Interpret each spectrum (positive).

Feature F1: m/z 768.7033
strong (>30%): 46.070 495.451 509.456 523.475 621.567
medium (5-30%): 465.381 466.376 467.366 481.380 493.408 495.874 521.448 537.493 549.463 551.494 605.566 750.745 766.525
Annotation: [M+NH4]+ of TG 44:0, C47H90O6 (rule-based lipid annotation). It comes off at 9.9 min.
Peaks: 509.456 = C32H61O4+; 523.475 = C33H63O4+; 537.493 = C34H65O4+

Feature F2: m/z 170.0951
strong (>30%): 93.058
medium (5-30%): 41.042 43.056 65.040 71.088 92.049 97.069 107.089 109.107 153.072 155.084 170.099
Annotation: The ion is C12H12N+. Estimated probability 0.99. It comes off at 10.2 min.
Peaks: 65.040 = C5H5+; 153.072 = C12H9+ loss of NH3; 170.099 = precursor

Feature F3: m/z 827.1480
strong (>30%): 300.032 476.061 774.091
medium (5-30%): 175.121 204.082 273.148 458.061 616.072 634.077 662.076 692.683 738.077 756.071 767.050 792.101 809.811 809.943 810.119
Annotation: Unknown. It comes off at 8.1 min.

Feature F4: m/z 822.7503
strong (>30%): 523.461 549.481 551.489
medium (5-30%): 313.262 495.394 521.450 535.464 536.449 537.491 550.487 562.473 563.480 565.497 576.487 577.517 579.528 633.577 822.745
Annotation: The ion is C51H100NO6+. Class: Glycerolipids. Estimated probability 0.90. It comes off at 10.0 min.
Peaks: 537.491 = C34H65O4+

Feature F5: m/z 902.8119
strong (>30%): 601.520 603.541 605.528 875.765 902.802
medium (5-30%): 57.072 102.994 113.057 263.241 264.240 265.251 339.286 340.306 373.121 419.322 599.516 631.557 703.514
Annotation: Level 4: C57H108NO6+. It comes off at 10.0 min.
Peaks: 263.241 = C18H31O+; 601.520 = C39H69O4+; 603.541 = C39H71O4+

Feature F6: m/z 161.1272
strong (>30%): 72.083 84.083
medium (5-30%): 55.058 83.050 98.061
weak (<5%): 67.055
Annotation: The ion is C7H17N2O2+. Estimated probability 1.00. It comes off at 8.4 min.
Peaks: 67.055 = C5H7+ loss of C2H10N2O2; 72.083 = C4H10N+ loss of C3H7NO2; 83.050 = C5H7O+ loss of C2H10N2O; 84.083 = C5H10N+ loss of C2H7NO2; 98.061 = C5H8NO+ loss of C2H9NO

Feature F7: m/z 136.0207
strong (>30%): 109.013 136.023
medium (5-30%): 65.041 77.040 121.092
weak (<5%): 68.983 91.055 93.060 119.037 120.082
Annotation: The ion is C7H6NS+. Estimated probability 1.00. It comes off at 10.2 min.
Peaks: 77.040 = C6H5+ loss of CHNS; 109.013 = C6H5S+ loss of HCN; 136.023 = precursor

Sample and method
Species: Haliotis discus hannai
Instrument: ABI Sciex 5600 TripleTOF
Acclimation: 30 °C for 62 days
Method: positive ion mode, HILIC
Material: hepatopancreas
Treatment: 31 °C acute heat for 3 hours
Run details: chromatography: HILIC; Acquity UPLC BEH Amide (100 x 2.1mm, 1.7µm); heat exposure: group H exposure to 31°C for 3hours
Title: Metabolomics Adaptation of Juvenile Pacific Abalone Haliotis discus hannai to Heat Stress
